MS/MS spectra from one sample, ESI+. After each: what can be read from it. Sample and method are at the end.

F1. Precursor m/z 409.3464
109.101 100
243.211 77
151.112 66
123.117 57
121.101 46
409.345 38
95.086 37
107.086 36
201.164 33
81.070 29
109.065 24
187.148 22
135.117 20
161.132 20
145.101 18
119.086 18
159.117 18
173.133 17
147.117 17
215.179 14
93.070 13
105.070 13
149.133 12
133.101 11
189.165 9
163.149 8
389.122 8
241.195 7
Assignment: Tentative composition C29H45O+. Confidence 0.70. Observed at 8.9 min.
Peak formulas, by exact mass: 81.070 = C6H9+ | 93.070 = C7H9+ | 95.086 = C7H11+ | 105.070 = C8H9+ | 107.086 = C8H11+ | 109.065 = C7H9O+ | 109.101 = C8H13+ | 119.086 = C9H11+ | 121.101 = C9H13+ | 123.117 = C9H15+ | 133.101 = C10H13+ | 135.117 = C10H15+ | 145.101 = C11H13+ | 147.117 = C11H15+ | 149.133 = C11H17+ | 151.112 = C10H15O+ | 159.117 = C12H15+ | 161.132 = C12H17+ | 163.149 = C12H19+ | 173.133 = C13H17+ | 187.148 = C14H19+ | 201.164 = C15H21+ | 215.179 = C16H23+ | 241.195 = C18H25+ | 243.211 = C18H27+ | 409.345 = C29H45O+ precursor

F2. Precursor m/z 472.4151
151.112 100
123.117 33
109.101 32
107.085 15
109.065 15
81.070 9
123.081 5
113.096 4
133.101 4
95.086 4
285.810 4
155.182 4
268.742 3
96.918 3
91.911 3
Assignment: Best formula C31H53NO2 as [M+H]+; not identified further. Observed at 8.9 min.
Peak formulas, by exact mass: 81.070 = C6H9+ | 107.085 = C8H11+ | 109.065 = C7H9O+ | 109.101 = C8H13+ | 113.096 = C7H13O+ | 123.081 = C8H11O+ | 123.117 = C9H15+ | 133.101 = C10H13+ | 151.112 = C10H15O+

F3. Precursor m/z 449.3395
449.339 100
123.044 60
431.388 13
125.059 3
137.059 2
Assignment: The ion is C29H46NaO2+. Class: Prenol lipids. Another ion of the same compound would help confirm this. Confidence 0.97. Observed at 8.9 min.
Peak formulas, by exact mass: 123.044 = C7H7O2+ | 125.059 = C7H9O2+ | 449.339 = C29H46NaO2+ precursor

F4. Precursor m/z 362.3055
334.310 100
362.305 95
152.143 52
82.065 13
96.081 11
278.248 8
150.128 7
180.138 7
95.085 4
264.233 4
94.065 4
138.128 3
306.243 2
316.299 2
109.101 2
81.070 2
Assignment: The ion is C23H40NO2+. Confidence 0.94. Observed at 7.6 min.
Peak formulas, by exact mass: 82.065 = C5H8N+ | 95.085 = C7H11+ | 96.081 = C6H10N+ | 150.128 = C10H16N+ | 152.143 = C10H18N+ | 180.138 = C11H18NO+ | 278.248 = C18H32NO+ loss of C5H8O | 334.310 = C22H40NO+ loss of CO | 362.305 = C23H40NO2+ precursor

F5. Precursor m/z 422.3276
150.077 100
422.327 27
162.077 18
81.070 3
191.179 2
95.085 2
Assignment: The ion is C26H40N5+. Confidence 1.00. Observed at 7.0 min.
Ranked candidates for C26H40N5 [M]+: agelasine D, C=C1CCC2C(C)(C)CCCC2(C)C1CCC(C)=CCn1c[n+](C)c2ncnc(N)c21: 0.04 | CC(=CCn1c[n+](C)c2ncnc(N)c21)CCC1(C)C(C)CCC2(C)C(C)C=CCC21: 0.03 | CC(=CCn1c[n+](C)c2c(N)ncnc21)CCC1(C)C(C)CCC2(C)C(C)=CCCC21: 0.03 | none of these: 0.90
Peak formulas, by exact mass: 150.077 = C6H8N5+ | 162.077 = C7H8N5+ | 422.327 = C26H40N5+ precursor

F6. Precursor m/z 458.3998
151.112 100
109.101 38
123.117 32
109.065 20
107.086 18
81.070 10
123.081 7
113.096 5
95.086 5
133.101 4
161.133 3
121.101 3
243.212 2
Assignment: The ion is C30H52NO2+. Class: Prenol lipids. Confidence 0.99. Observed at 8.9 min.
Peak formulas, by exact mass: 81.070 = C6H9+ | 95.086 = C7H11+ | 107.086 = C8H11+ | 109.065 = C7H9O+ | 109.101 = C8H13+ | 113.096 = C7H13O+ | 123.081 = C8H11O+ | 123.117 = C9H15+ | 133.101 = C10H13+ | 151.112 = C10H15O+

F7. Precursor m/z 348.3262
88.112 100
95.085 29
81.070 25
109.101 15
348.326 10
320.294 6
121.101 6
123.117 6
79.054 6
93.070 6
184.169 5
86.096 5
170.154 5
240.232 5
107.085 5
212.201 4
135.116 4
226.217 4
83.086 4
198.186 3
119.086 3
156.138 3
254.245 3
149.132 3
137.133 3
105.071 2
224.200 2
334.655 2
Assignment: The ion is C23H42NO+. Class: Fatty Acyls. Confidence 1.00. Observed at 7.4 min.
Peak formulas, by exact mass: 79.054 = C6H7+ | 81.070 = C6H9+ | 86.096 = C5H12N+ | 88.112 = C5H14N+ | 93.070 = C7H9+ | 95.085 = C7H11+ | 107.085 = C8H11+ | 109.101 = C8H13+ | 121.101 = C9H13+ | 123.117 = C9H15+ | 135.116 = C10H15+ | 170.154 = C10H20NO+ | 184.169 = C11H22NO+ | 212.201 = C13H26NO+ | 226.217 = C14H28NO+ | 240.232 = C15H30NO+ | 320.294 = C21H38NO+ loss of C2H4 | 348.326 = C23H42NO+ precursor

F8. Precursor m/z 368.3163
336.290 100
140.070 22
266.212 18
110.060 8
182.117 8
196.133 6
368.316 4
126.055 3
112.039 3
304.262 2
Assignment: Tentative composition C22H42NO3+. Confidence 0.88. Observed at 7.9 min.
Ranked candidates for C22H41NO3 [M+H]+: 3-dodecyl-5,5-dimethoxy-4-methyl-1-propylpyrrol-2-one, CCCCCCCCCCCCC1=C(C)C(OC)(OC)N(CCC)C1=O: 0.13 | COC1(COCCC2CCN(C(=O)C(C)C)CC2)CCC(C(C)C)CC1: 0.05 | methyl (Z)-17-(butylamino)-17-oxoheptadec-12-enoate, CCCCNC(=O)CCCC=CCCCCCCCCCCC(=O)OC: 0.04 | none of these: 0.78
Peak formulas, by exact mass: 110.060 = C6H8NO+ | 140.070 = C7H10NO2+ | 182.117 = C10H16NO2+ | 196.133 = C11H18NO2+ | 266.212 = C16H28NO2+ | 336.290 = C21H38NO2+ loss of CH4O | 368.316 = C22H42NO3+ precursor

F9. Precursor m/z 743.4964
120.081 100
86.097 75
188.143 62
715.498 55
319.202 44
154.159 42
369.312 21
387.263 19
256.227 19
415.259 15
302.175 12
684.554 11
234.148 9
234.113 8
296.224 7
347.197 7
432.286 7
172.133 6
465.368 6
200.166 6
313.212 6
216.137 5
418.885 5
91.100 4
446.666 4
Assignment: C41H67N4O8+; most likely C41H66N4O8 as [M+H]+. No structure assigned. Class: Peptidomimetics. Confidence 0.96. Observed at 8.0 min.
Peak formulas, by exact mass: 86.097 = C5H12N+ | 120.081 = C8H10N+ | 154.159 = C10H20N+ | 172.133 = C9H18NO2+ | 188.143 = C13H18N+ | 234.113 = C13H16NO3+ | 234.148 = C14H20NO2+ | 256.227 = C15H30NO2+ | 302.175 = C18H24NO3+ | 313.212 = C16H29N2O4+ | 319.202 = C18H27N2O3+ | 347.197 = C19H27N2O4+ | 369.312 = C21H41N2O3+ | 387.263 = C23H35N2O3+ | 415.259 = C24H35N2O4+ | 432.286 = C24H38N3O4+ | 465.368 = C27H49N2O4+ | 715.498 = C40H67N4O7+ loss of CO

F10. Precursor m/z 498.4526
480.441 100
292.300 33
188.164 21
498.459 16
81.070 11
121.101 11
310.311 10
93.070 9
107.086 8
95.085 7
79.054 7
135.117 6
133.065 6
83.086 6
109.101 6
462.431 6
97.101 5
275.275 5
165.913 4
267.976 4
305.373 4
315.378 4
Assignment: The ion is C30H60NO4+. Confidence 0.94. Observed at 9.1 min.
Peak formulas, by exact mass: 79.054 = C6H7+ | 81.070 = C6H9+ | 83.086 = C6H11+ | 93.070 = C7H9+ | 95.085 = C7H11+ | 97.101 = C7H13+ | 107.086 = C8H11+ | 109.101 = C8H13+ | 121.101 = C9H13+ | 133.065 = C9H9O+ | 135.117 = C10H15+ | 188.164 = C10H22NO2+ | 292.300 = C20H38N+ | 310.311 = C20H40NO+ | 462.431 = C30H56NO2+ loss of 2 H2O | 480.441 = C30H58NO3+ loss of H2O

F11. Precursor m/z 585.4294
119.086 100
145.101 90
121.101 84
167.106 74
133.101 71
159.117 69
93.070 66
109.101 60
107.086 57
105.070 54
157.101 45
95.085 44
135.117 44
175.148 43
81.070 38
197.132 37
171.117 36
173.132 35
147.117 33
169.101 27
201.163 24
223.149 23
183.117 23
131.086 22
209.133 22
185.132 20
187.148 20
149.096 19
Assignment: Tentative: Antheraxanthin (C40H56O3, [M+H]+), CC(C=CC=C(C)C=CC1=C(C)CC(O)CC1(C)C)=CC=CC=C(C)C=CC=C(C)C=CC12OC1(C)CC(O)CC2(C)C, or a close isomer. Belongs to Lipids and lipid-like molecules > Prenol lipids. Observed at 9.0 min.
Peak formulas, by exact mass: 93.070 = C7H9+ | 95.085 = C7H11+ | 105.070 = C8H9+ | 107.086 = C8H11+ | 109.101 = C8H13+ | 119.086 = C9H11+ | 121.101 = C9H13+ | 131.086 = C10H11+ | 133.101 = C10H13+ | 135.117 = C10H15+ | 145.101 = C11H13+ | 147.117 = C11H15+ | 157.101 = C12H13+ | 159.117 = C12H15+ | 169.101 = C13H13+ | 171.117 = C13H15+ | 173.132 = C13H17+ | 175.148 = C13H19+ | 183.117 = C14H15+ | 185.132 = C14H17+ | 187.148 = C14H19+ | 197.132 = C15H17+ | 201.163 = C15H21+ | 209.133 = C16H17+ | 223.149 = C17H19+

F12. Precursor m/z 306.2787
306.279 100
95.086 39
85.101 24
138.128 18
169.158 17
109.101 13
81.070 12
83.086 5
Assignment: C20H36NO+; most likely C20H35NO as [M+H]+. No structure assigned. Confidence 0.89. Observed at 7.7 min.
Peak formulas, by exact mass: 81.070 = C6H9+ | 83.086 = C6H11+ | 85.101 = C6H13+ | 95.086 = C7H11+ | 109.101 = C8H13+ | 138.128 = C9H16N+ | 169.158 = C11H21O+ | 306.279 = C20H36NO+ precursor

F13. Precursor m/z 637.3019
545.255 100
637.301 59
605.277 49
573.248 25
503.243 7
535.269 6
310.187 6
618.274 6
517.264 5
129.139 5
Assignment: C37H41N4O6+; most likely C37H40N4O6 as [M+H]+. No structure assigned. Confidence 0.97. Observed at 8.7 min.
Ranked candidates for C37H40N4O6 [M+H]+: C=Cc1c(C)c2cc3nc(c(CC(=O)OC)c4nc(cc5[nH]c(cc1[nH]2)c(C)c5CC)C(C)=C4C(=O)OC)C(=CCC(=O)OC)C3C: 0.26 | C=Cc1c(C)c2cc3nc(c(CCC(=O)OC)c4nc(cc5[nH]c(cc1[nH]2)c(C)c5CC)C(C)=C4C(=O)OC)C(CCC(=O)O)=C3C: 0.03 | none of these: 0.71
Peak formulas, by exact mass: 129.139 = C7H17N2+ | 535.269 = C33H35N4O3+ | 545.255 = C34H33N4O3+ loss of C3H8O3 | 573.248 = C35H33N4O4+ loss of C2H8O2 | 605.277 = C36H37N4O5+ loss of CH4O | 637.301 = C37H41N4O6+ precursor

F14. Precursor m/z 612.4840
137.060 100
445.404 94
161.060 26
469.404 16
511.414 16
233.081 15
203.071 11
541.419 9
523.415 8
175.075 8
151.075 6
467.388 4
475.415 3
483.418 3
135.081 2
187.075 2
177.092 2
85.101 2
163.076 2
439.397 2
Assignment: C35H66NO7+; most likely C35H62O7 as [M+NH4]+. No structure assigned. Confidence 0.95. Observed at 8.6 min.
Peak formulas, by exact mass: 137.060 = C8H9O2+ | 151.075 = C9H11O2+ | 161.060 = C10H9O2+ | 175.075 = C11H11O2+ | 203.071 = C12H11O3+ | 233.081 = C13H13O4+ | 445.404 = C30H53O2+ | 469.404 = C32H53O2+ | 511.414 = C34H55O3+ | 523.415 = C35H55O3+ loss of H11NO4

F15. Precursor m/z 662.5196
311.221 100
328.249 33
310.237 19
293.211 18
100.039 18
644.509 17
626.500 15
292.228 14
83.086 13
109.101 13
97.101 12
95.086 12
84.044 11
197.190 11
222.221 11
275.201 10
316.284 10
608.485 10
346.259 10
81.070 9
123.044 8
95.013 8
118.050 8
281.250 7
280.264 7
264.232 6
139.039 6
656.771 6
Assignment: C36H72NO9+; most likely C36H71NO9 as [M+H]+. No structure assigned. Confidence 0.82. Observed at 8.3 min.
Peak formulas, by exact mass: 81.070 = C6H9+ | 83.086 = C6H11+ | 84.044 = C4H6NO+ | 95.013 = C5H3O2+ | 95.086 = C7H11+ | 97.101 = C7H13+ | 100.039 = C4H6NO2+ | 109.101 = C8H13+ | 118.050 = C4H8NO3+ | 123.044 = C7H7O2+ | 139.039 = C7H7O3+ | 197.190 = C13H25O+ | 222.221 = C15H28N+ | 264.232 = C17H30NO+ | 275.201 = C18H27O2+ | 280.264 = C18H34NO+ | 292.228 = C18H30NO2+ | 293.211 = C18H29O3+ | 310.237 = C18H32NO3+ | 311.221 = C18H31O4+ | 316.284 = C18H38NO3+ | 328.249 = C18H34NO4+ | 346.259 = C18H36NO5+ | 626.500 = C36H68NO7+ loss of 2 H2O | 644.509 = C36H70NO8+ loss of H2O

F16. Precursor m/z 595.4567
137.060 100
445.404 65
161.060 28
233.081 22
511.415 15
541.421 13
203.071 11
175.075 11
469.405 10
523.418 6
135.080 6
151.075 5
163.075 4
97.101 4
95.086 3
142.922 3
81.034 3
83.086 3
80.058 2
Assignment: C35H63O7+; most likely C35H62O7 as [M+H]+. No structure assigned. Class: Organooxygen compounds. Confidence 0.89. Observed at 8.5 min.
Peak formulas, by exact mass: 135.080 = C9H11O+ | 137.060 = C8H9O2+ | 151.075 = C9H11O2+ | 161.060 = C10H9O2+ | 163.075 = C10H11O2+ | 175.075 = C11H11O2+ | 203.071 = C12H11O3+ | 233.081 = C13H13O4+ | 445.404 = C30H53O2+ | 469.405 = C32H53O2+ | 511.415 = C34H55O3+ loss of CH8O4

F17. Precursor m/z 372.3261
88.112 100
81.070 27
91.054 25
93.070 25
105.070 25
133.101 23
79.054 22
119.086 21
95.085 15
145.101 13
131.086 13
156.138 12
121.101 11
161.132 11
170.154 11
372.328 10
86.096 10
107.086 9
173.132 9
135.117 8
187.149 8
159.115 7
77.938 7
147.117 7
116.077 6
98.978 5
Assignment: The ion is C25H42NO+. Class: Fatty Acyls. Confidence 1.00. Observed at 7.4 min.
Ranked candidates: amylamine-C20:5, CCC=CCC=CCC=CCC=CCC=CCCCC(=O)NCCCCC as [M+H]+: 0.07 | CCCCCNC(=O)CCCC=CCC=CCC=CC=CC(O)CCCCC as [M+H-H2O]+ (in silico): 0.06 | none of these: 0.87
Peak formulas, by exact mass: 79.054 = C6H7+ | 81.070 = C6H9+ | 86.096 = C5H12N+ | 88.112 = C5H14N+ | 91.054 = C7H7+ | 93.070 = C7H9+ | 95.085 = C7H11+ | 105.070 = C8H9+ | 107.086 = C8H11+ | 119.086 = C9H11+ | 121.101 = C9H13+ | 131.086 = C10H11+ | 133.101 = C10H13+ | 135.117 = C10H15+ | 145.101 = C11H13+ | 147.117 = C11H15+ | 156.138 = C9H18NO+ | 161.132 = C12H17+ | 170.154 = C10H20NO+ | 173.132 = C13H17+ | 187.149 = C14H19+ | 372.328 = C25H42NO+ precursor

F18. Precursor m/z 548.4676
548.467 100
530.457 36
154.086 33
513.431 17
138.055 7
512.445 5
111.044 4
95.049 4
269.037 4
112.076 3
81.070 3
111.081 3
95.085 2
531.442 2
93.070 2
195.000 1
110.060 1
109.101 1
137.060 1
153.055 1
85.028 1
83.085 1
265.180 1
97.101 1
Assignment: The ion is C34H62NO4+. Confidence 0.91. Observed at 7.6 min.
Peak formulas, by exact mass: 81.070 = C6H9+ | 93.070 = C7H9+ | 95.049 = C6H7O+ | 95.085 = C7H11+ | 110.060 = C6H8NO+ | 111.044 = C6H7O2+ | 111.081 = C7H11O+ | 112.076 = C6H10NO+ | 138.055 = C7H8NO2+ | 154.086 = C8H12NO2+ | 512.445 = C34H58NO2+ loss of 2 H2O | 513.431 = C34H57O3+ loss of H2O + NH3 | 530.457 = C34H60NO3+ loss of H2O | 531.442 = C34H59O4+ loss of NH3 | 548.467 = C34H62NO4+ precursor

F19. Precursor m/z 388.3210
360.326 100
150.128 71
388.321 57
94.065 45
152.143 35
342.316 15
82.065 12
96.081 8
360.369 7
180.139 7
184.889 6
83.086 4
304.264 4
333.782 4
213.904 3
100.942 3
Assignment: The ion is C25H42NO2+. Confidence 0.97. Observed at 7.9 min.
Peak formulas, by exact mass: 82.065 = C5H8N+ | 94.065 = C6H8N+ | 96.081 = C6H10N+ | 150.128 = C10H16N+ | 152.143 = C10H18N+ | 180.139 = C11H18NO+ | 342.316 = C24H40N+ loss of CH2O2 | 360.326 = C24H42NO+ loss of CO | 388.321 = C25H42NO2+ precursor

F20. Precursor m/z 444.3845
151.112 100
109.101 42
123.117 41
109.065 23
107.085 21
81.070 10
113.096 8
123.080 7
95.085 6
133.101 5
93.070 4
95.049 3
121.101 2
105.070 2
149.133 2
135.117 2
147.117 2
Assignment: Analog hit: FA 19:1 amide of dopamine | [M+H-H2O]+ | delta +30.0470 | +C2H6. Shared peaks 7, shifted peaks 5. That gives C29H50NO2+. The scaffold is a hypothesis. Observed at 8.9 min.
Peak formulas, by exact mass: 81.070 = C6H9+ | 93.070 = C7H9+ | 95.049 = C6H7O+ | 95.085 = C7H11+ | 105.070 = C8H9+ | 107.085 = C8H11+ | 109.101 = C8H13+ | 121.101 = C9H13+ | 123.117 = C9H15+ | 133.101 = C10H13+ | 135.117 = C10H15+ | 149.133 = C11H17+ | 151.112 = C10H15O+

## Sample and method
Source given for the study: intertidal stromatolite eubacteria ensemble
Instrument: Q Exactive
Preparation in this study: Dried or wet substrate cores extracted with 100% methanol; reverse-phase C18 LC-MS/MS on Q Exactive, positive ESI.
This injection: core depth: bottom; setting: Middle of pool; method: C18 reverse phase, positive ESI, Q Exactive; time: day 2; extract: methanol (100%); material: stromatolite substrate core
Title: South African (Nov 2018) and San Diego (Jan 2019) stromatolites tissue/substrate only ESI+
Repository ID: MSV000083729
